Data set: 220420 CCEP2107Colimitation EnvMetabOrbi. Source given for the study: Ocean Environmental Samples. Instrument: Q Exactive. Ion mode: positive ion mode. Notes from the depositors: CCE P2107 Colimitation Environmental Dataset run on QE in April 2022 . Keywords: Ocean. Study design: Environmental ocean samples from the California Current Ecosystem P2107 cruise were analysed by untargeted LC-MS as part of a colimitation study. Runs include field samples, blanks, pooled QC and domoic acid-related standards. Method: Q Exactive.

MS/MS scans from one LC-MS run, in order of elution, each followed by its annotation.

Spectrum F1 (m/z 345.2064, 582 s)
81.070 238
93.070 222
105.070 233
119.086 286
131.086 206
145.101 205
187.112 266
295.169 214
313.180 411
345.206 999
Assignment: The ion is C21H29O4+.
Peaks: m/z 81.070 C6H9+; m/z 93.070 C7H9+; m/z 105.070 C8H9+; m/z 119.086 C9H11+; m/z 131.086 C10H11+; m/z 145.101 C11H13+; m/z 187.112 C13H15O+; m/z 295.169 C20H23O2+; m/z 313.180 C20H25O3+; m/z 345.206 precursor

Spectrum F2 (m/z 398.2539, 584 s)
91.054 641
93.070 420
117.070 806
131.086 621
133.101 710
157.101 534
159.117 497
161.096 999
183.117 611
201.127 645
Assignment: The ion is C21H36NO6+.
Peaks: m/z 91.054 C7H7+; m/z 93.070 C7H9+; m/z 117.070 C9H9+; m/z 131.086 C10H11+; m/z 133.101 C10H13+; m/z 157.101 C12H13+; m/z 159.117 C12H15+; m/z 161.096 C11H13O+; m/z 183.117 C14H15+; m/z 201.127 C14H17O+

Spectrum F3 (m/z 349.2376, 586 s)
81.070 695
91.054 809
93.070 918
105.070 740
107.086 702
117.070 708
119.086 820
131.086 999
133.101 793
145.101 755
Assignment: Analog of 7-hydroxy-1,4a-dimethyl-9-oxo-7-propan-2-yl-2,3,4,4b,5,6,10,10a-octahydrophenanthrene-1-carboxylic acid (CC(C)C1(O)C=C2C(=O)CC3C(C)(C(=O)O)CCCC3(C)C2CC1); mass difference +14.0157, +CH2. 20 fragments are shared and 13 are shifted. Likely C21H32O4, observed as [M+H]+. The scaffold is a hypothesis.
Peaks: m/z 81.070 C6H9+; m/z 91.054 C7H7+; m/z 93.070 C7H9+; m/z 105.070 C8H9+; m/z 107.086 C8H11+; m/z 117.070 C9H9+; m/z 119.086 C9H11+; m/z 131.086 C10H11+; m/z 133.101 C10H13+; m/z 145.101 C11H13+

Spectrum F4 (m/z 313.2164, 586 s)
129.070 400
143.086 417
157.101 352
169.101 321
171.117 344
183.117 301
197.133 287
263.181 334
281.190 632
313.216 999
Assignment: The ion is C21H29O2+.
Peaks: m/z 129.070 C10H9+; m/z 143.086 C11H11+; m/z 157.101 C12H13+; m/z 169.101 C13H13+; m/z 171.117 C13H15+; m/z 183.117 C14H15+; m/z 197.133 C15H17+; m/z 281.190 C20H25O+; m/z 313.216 precursor

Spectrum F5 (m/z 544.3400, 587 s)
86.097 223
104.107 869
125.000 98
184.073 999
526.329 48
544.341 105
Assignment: Level 3: LPC 20:4 | C28H50NO7P | [M+H]+. The chain is known only by its carbons and double bonds.
Peaks: m/z 86.097 C5H12N+; m/z 104.107 C5H14NO+; m/z 125.000 C2H6O4P+; m/z 184.073 C5H15NO4P+; m/z 526.329 C28H49NO6P+; m/z 544.341 precursor

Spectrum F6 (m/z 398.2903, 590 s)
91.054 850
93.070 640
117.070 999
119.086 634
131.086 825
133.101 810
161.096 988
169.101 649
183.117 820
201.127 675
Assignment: The ion is C22H40NO5+.
Peaks: m/z 91.054 C7H7+; m/z 93.070 C7H9+; m/z 117.070 C9H9+; m/z 119.086 C9H11+; m/z 131.086 C10H11+; m/z 133.101 C10H13+; m/z 161.096 C11H13O+; m/z 169.101 C13H13+; m/z 183.117 C14H15+; m/z 201.127 C14H17O+

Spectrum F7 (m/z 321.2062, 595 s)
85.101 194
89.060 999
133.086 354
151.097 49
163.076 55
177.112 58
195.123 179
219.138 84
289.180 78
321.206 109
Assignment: Likely formula C19H28O4 ([M+H]+, ion C19H29O4+).
Peaks: m/z 85.101 C6H13+; m/z 151.097 C6H15O4+; m/z 163.076 C10H11O2+; m/z 219.138 C14H19O2+; m/z 289.180 C18H25O3+; m/z 321.206 precursor

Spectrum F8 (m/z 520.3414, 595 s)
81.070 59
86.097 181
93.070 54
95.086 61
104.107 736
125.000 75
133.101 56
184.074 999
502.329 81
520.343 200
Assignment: Level 3: LPC 18:2 | C26H50NO7P | [M+H]+.
Peaks: m/z 81.070 C6H9+; m/z 86.097 C5H12N+; m/z 93.070 C7H9+; m/z 95.086 C7H11+; m/z 104.107 C5H14NO+; m/z 125.000 C2H6O4P+; m/z 133.101 C10H13+; m/z 184.074 C5H15NO4P+; m/z 502.329 C26H49NO6P+; m/z 520.343 precursor

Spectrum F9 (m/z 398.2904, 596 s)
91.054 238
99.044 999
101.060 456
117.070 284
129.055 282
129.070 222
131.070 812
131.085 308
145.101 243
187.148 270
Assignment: The ion is C22H40NO5+. Class: Fatty Acyls.
Peaks: m/z 91.054 C7H7+; m/z 99.044 C5H7O2+; m/z 101.060 C5H9O2+; m/z 117.070 C9H9+; m/z 129.055 C6H9O3+; m/z 129.070 C10H9+; m/z 131.070 C6H11O3+; m/z 131.085 C10H11+; m/z 145.101 C11H13+; m/z 187.148 C14H19+

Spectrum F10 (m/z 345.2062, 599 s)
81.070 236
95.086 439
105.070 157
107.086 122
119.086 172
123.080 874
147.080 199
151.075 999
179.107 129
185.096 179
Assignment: The ion is C21H29O4+.
Peaks: m/z 81.070 C6H9+; m/z 95.086 C7H11+; m/z 105.070 C8H9+; m/z 107.086 C8H11+; m/z 119.086 C9H11+; m/z 123.080 C8H11O+; m/z 147.080 C10H11O+; m/z 151.075 C9H11O2+; m/z 179.107 C11H15O2+; m/z 185.096 C13H13O+

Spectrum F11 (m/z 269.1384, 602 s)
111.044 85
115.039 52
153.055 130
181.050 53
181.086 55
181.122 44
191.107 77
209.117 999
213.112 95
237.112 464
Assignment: The ion is C14H21O5+.
Peaks: m/z 111.044 C6H7O2+; m/z 115.039 C5H7O3+; m/z 153.055 C8H9O3+; m/z 181.050 C9H9O4+; m/z 181.086 C10H13O3+; m/z 181.122 C11H17O2+; m/z 191.107 C12H15O2+; m/z 209.117 C12H17O3+; m/z 213.112 C11H17O4+; m/z 237.112 C13H17O4+

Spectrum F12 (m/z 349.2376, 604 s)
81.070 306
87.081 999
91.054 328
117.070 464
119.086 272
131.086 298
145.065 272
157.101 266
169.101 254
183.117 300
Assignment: Likely formula C21H32O4 ([M+H]+, ion C21H33O4+).
Peaks: m/z 81.070 C6H9+; m/z 87.081 C5H11O+; m/z 91.054 C7H7+; m/z 117.070 C9H9+; m/z 119.086 C9H11+; m/z 131.086 C10H11+; m/z 145.065 C10H9O+; m/z 157.101 C12H13+; m/z 169.101 C13H13+; m/z 183.117 C14H15+

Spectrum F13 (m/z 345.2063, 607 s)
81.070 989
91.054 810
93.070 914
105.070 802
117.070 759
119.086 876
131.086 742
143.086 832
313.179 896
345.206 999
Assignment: The ion is C21H29O4+.
Peaks: m/z 81.070 C6H9+; m/z 91.054 C7H7+; m/z 93.070 C7H9+; m/z 105.070 C8H9+; m/z 117.070 C9H9+; m/z 119.086 C9H11+; m/z 131.086 C10H11+; m/z 143.086 C11H11+; m/z 313.179 C20H25O3+; m/z 345.206 precursor

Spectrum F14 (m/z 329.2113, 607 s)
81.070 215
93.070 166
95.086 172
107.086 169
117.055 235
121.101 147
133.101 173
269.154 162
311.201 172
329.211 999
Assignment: The ion is C21H29O3+.
Peaks: m/z 81.070 C6H9+; m/z 93.070 C7H9+; m/z 95.086 C7H11+; m/z 107.086 C8H11+; m/z 117.055 C5H9O3+; m/z 121.101 C9H13+; m/z 133.101 C10H13+; m/z 269.154 C18H21O2+; m/z 311.201 C21H27O2+; m/z 329.211 precursor

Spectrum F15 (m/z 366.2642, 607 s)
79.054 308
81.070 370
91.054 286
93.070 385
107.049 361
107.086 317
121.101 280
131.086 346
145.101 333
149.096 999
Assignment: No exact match. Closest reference: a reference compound, CC1CCC2(C)C(CC(O)C(O)C23CO3)C1(C)CCc1ccoc1 ([M+NH4]+ 352.2482), shifted by +14.0157 (+CH2). 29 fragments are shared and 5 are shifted. Formula C21H32O4, [M+NH4]+. The scaffold is a hypothesis.
Peaks: m/z 79.054 C6H7+; m/z 91.054 C7H7+; m/z 93.070 C7H9+; m/z 107.049 C7H7O+; m/z 107.086 C8H11+; m/z 121.101 C9H13+; m/z 131.086 C10H11+; m/z 145.101 C11H13+; m/z 149.096 C10H13O+

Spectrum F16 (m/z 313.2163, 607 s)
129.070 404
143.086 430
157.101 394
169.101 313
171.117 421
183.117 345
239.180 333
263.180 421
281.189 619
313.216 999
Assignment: The ion is C21H29O2+.
Peaks: m/z 129.070 C10H9+; m/z 143.086 C11H11+; m/z 157.101 C12H13+; m/z 169.101 C13H13+; m/z 171.117 C13H15+; m/z 183.117 C14H15+; m/z 239.180 C18H23+; m/z 263.180 C20H23+; m/z 281.189 C20H25O+; m/z 313.216 precursor

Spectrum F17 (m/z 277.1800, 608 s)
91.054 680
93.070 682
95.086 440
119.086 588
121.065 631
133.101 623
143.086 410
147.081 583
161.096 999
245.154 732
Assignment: The ion is C17H25O3+.
Peaks: m/z 91.054 C7H7+; m/z 93.070 C7H9+; m/z 95.086 C7H11+; m/z 119.086 C9H11+; m/z 121.065 C8H9O+; m/z 133.101 C10H13+; m/z 143.086 C11H11+; m/z 147.081 C10H11O+; m/z 161.096 C11H13O+; m/z 245.154 C16H21O2+

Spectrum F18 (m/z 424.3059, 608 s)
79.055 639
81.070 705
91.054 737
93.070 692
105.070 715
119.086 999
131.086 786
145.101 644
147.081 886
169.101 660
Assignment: Likely formula C24H38O5 ([M+NH4]+, ion C24H42NO5+).
Peaks: m/z 79.055 C6H7+; m/z 81.070 C6H9+; m/z 91.054 C7H7+; m/z 93.070 C7H9+; m/z 105.070 C8H9+; m/z 119.086 C9H11+; m/z 131.086 C10H11+; m/z 145.101 C11H13+; m/z 147.081 C10H11O+; m/z 169.101 C13H13+

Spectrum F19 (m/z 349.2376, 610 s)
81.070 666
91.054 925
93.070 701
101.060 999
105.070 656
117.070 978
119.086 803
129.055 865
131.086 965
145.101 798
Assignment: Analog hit: FA 20:4;O | [M+H-H2O]+ | delta +46.0055 | +CH2O2. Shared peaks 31, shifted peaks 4. Ion formula C21H33O4+. The link is tentative.
Peaks: m/z 81.070 C6H9+; m/z 91.054 C7H7+; m/z 93.070 C7H9+; m/z 101.060 C5H9O2+; m/z 105.070 C8H9+; m/z 117.070 C9H9+; m/z 119.086 C9H11+; m/z 131.086 C10H11+; m/z 145.101 C11H13+

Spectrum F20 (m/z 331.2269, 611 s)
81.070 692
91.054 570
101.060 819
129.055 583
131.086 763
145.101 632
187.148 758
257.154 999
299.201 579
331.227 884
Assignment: The ion is C21H31O3+.
Peaks: m/z 81.070 C6H9+; m/z 91.054 C7H7+; m/z 101.060 C5H9O2+; m/z 129.055 C6H9O3+; m/z 131.086 C10H11+; m/z 145.101 C11H13+; m/z 187.148 C14H19+; m/z 257.154 C17H21O2+; m/z 299.201 C20H27O2+; m/z 331.227 precursor

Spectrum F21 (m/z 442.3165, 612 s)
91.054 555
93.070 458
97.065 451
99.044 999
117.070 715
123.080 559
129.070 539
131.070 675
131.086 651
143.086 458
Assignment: Likely formula C24H40O6 ([M+NH4]+, ion C24H44NO6+).
Peaks: m/z 91.054 C7H7+; m/z 93.070 C7H9+; m/z 97.065 C6H9O+; m/z 99.044 C5H7O2+; m/z 117.070 C9H9+; m/z 123.080 C8H11O+; m/z 129.070 C10H9+; m/z 131.070 C6H11O3+; m/z 131.086 C10H11+; m/z 143.086 C11H11+

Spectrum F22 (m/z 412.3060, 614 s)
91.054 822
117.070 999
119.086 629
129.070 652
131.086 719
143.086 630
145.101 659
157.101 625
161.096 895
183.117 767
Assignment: The ion is C23H42NO5+.
Peaks: m/z 91.054 C7H7+; m/z 117.070 C9H9+; m/z 119.086 C9H11+; m/z 129.070 C10H9+; m/z 131.086 C10H11+; m/z 143.086 C11H11+; m/z 145.101 C11H13+; m/z 157.101 C12H13+; m/z 161.096 C11H13O+; m/z 183.117 C14H15+

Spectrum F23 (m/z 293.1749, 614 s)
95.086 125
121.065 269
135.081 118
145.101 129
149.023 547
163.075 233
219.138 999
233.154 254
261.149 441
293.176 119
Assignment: The ion is C17H25O4+.
Peaks: m/z 95.086 C7H11+; m/z 121.065 C8H9O+; m/z 135.081 C9H11O+; m/z 145.101 C11H13+; m/z 149.023 C8H5O3+; m/z 163.075 C10H11O2+; m/z 219.138 C14H19O2+; m/z 233.154 C15H21O2+; m/z 261.149 C16H21O3+; m/z 293.176 precursor

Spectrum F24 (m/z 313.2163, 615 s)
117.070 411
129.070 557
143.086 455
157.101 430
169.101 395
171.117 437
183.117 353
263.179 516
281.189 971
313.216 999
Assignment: The ion is C21H29O2+.
Peaks: m/z 117.070 C9H9+; m/z 129.070 C10H9+; m/z 143.086 C11H11+; m/z 157.101 C12H13+; m/z 169.101 C13H13+; m/z 171.117 C13H15+; m/z 183.117 C14H15+; m/z 263.179 C20H23+; m/z 281.189 C20H25O+; m/z 313.216 precursor

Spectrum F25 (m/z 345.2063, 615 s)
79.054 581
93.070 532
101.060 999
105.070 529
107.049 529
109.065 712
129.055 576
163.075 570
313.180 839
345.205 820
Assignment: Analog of Plomestane (C#CCC12CCC(=O)C=C1CCC1C3CCC(=O)C3(C)CCC12); mass difference +34.0055, +H2O2. (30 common, 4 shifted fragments) Likely C21H28O4, observed as [M+H]+. Treat the relationship as a lead only.
Peaks: m/z 79.054 C6H7+; m/z 93.070 C7H9+; m/z 101.060 C5H9O2+; m/z 105.070 C8H9+; m/z 107.049 C7H7O+; m/z 109.065 C7H9O+; m/z 129.055 C6H9O3+; m/z 163.075 C10H11O2+; m/z 345.205 precursor

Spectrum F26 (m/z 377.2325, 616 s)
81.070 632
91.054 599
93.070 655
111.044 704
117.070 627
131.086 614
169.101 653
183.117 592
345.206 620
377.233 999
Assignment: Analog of Canrenoic acid (CC12CCC(=O)C=C1C=CC1C2CCC2(C)C1CCC2(O)CCC(=O)O); mass difference +18.0106, +H2O. 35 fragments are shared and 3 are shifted. That gives C22H33O5+. Likely change: water added: a hydrated form, or a less dehydrated ion of the same compound. The link is tentative.
Peaks: m/z 81.070 C6H9+; m/z 91.054 C7H7+; m/z 93.070 C7H9+; m/z 111.044 C6H7O2+; m/z 117.070 C9H9+; m/z 131.086 C10H11+; m/z 169.101 C13H13+; m/z 183.117 C14H15+; m/z 377.233 precursor

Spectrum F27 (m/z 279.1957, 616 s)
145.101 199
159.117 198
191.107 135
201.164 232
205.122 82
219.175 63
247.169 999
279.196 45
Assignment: The ion is C17H27O3+.
Peaks: m/z 145.101 C11H13+; m/z 159.117 C12H15+; m/z 191.107 C12H15O2+; m/z 201.164 C15H21+; m/z 205.122 C13H17O2+; m/z 219.175 C15H23O+; m/z 247.169 C16H23O2+; m/z 279.196 precursor

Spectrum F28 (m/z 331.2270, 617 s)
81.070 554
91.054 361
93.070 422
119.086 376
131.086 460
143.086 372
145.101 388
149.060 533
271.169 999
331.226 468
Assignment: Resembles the [M+H-H2O]+ spectrum of FA 20:4;O (m/z 303.2319); the precursor differs by +CO. 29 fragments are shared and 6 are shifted. That gives C21H31O3+. The formula is firmer than the structure.
Peaks: m/z 81.070 C6H9+; m/z 91.054 C7H7+; m/z 93.070 C7H9+; m/z 119.086 C9H11+; m/z 131.086 C10H11+; m/z 143.086 C11H11+; m/z 145.101 C11H13+; m/z 331.226 precursor

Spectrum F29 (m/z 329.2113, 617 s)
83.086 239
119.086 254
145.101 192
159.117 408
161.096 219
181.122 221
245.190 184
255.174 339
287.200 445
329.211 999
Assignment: The ion is C21H29O3+.
Peaks: m/z 83.086 C6H11+; m/z 119.086 C9H11+; m/z 145.101 C11H13+; m/z 159.117 C12H15+; m/z 161.096 C11H13O+; m/z 181.122 C11H17O2+; m/z 245.190 C17H25O+; m/z 255.174 C18H23O+; m/z 287.200 C19H27O2+; m/z 329.211 precursor

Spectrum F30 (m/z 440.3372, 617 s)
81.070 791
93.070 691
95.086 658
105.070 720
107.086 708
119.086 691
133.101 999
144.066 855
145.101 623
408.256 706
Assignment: The ion is C25H46NO5+.
Peaks: m/z 81.070 C6H9+; m/z 93.070 C7H9+; m/z 95.086 C7H11+; m/z 105.070 C8H9+; m/z 107.086 C8H11+; m/z 119.086 C9H11+; m/z 133.101 C10H13+; m/z 145.101 C11H13+

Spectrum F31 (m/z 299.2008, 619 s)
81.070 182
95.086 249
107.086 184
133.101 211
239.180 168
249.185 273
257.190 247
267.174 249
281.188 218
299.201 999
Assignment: The ion is C20H27O2+.
Peaks: m/z 81.070 C6H9+; m/z 95.086 C7H11+; m/z 107.086 C8H11+; m/z 133.101 C10H13+; m/z 239.180 C18H23+; m/z 249.185 C16H25O2+; m/z 257.190 C18H25O+; m/z 267.174 C19H23O+; m/z 299.201 precursor

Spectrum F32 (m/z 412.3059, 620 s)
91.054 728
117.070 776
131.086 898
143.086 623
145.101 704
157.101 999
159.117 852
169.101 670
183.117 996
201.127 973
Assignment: The ion is C23H42NO5+.
Peaks: m/z 91.054 C7H7+; m/z 117.070 C9H9+; m/z 131.086 C10H11+; m/z 143.086 C11H11+; m/z 145.101 C11H13+; m/z 157.101 C12H13+; m/z 159.117 C12H15+; m/z 169.101 C13H13+; m/z 183.117 C14H15+; m/z 201.127 C14H17O+

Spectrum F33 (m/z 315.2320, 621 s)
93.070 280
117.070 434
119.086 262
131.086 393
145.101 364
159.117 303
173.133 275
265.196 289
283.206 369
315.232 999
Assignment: The ion is C21H31O2+.
Peaks: m/z 93.070 C7H9+; m/z 117.070 C9H9+; m/z 119.086 C9H11+; m/z 131.086 C10H11+; m/z 145.101 C11H13+; m/z 159.117 C12H15+; m/z 173.133 C13H17+; m/z 265.196 C20H25+; m/z 283.206 C20H27O+; m/z 315.232 precursor

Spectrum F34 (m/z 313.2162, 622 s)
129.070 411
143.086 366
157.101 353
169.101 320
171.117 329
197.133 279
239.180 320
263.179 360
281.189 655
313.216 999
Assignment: The ion is C21H29O2+.
Peaks: m/z 129.070 C10H9+; m/z 143.086 C11H11+; m/z 157.101 C12H13+; m/z 169.101 C13H13+; m/z 171.117 C13H15+; m/z 197.133 C15H17+; m/z 239.180 C18H23+; m/z 263.179 C20H23+; m/z 281.189 C20H25O+; m/z 313.216 precursor

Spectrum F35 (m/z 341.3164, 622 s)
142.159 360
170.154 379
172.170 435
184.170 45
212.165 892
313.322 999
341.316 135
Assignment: Likely formula C20H40N2O2 ([M+H]+, ion C20H41N2O2+).
Peaks: m/z 142.159 C9H20N+; m/z 170.154 C10H20NO+; m/z 172.170 C10H22NO+; m/z 184.170 C11H22NO+; m/z 212.165 C12H22NO2+; m/z 313.322 C19H41N2O+; m/z 341.316 precursor

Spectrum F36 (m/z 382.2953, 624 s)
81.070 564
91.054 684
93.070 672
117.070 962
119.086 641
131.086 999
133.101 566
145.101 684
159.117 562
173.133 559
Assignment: The ion is C22H40NO4+.
Peaks: m/z 81.070 C6H9+; m/z 91.054 C7H7+; m/z 93.070 C7H9+; m/z 117.070 C9H9+; m/z 119.086 C9H11+; m/z 131.086 C10H11+; m/z 133.101 C10H13+; m/z 145.101 C11H13+; m/z 159.117 C12H15+; m/z 173.133 C13H17+

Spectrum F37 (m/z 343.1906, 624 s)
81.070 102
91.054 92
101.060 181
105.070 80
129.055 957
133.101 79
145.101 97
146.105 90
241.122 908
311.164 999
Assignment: Likely formula C21H26O4 ([M+H]+, ion C21H27O4+).
Peaks: m/z 81.070 C6H9+; m/z 91.054 C7H7+; m/z 101.060 C5H9O2+; m/z 105.070 C8H9+; m/z 129.055 C6H9O3+; m/z 133.101 C10H13+; m/z 145.101 C11H13+; m/z 241.122 C16H17O2+; m/z 311.164 C20H23O3+

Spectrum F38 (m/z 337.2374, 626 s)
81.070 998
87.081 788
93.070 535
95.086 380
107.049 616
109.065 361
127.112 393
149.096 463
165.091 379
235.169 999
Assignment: The ion is C20H33O4+.
Peaks: m/z 81.070 C6H9+; m/z 87.081 C5H11O+; m/z 93.070 C7H9+; m/z 95.086 C7H11+; m/z 107.049 C7H7O+; m/z 109.065 C7H9O+; m/z 127.112 C8H15O+; m/z 149.096 C10H13O+; m/z 165.091 C10H13O2+; m/z 235.169 C15H23O2+
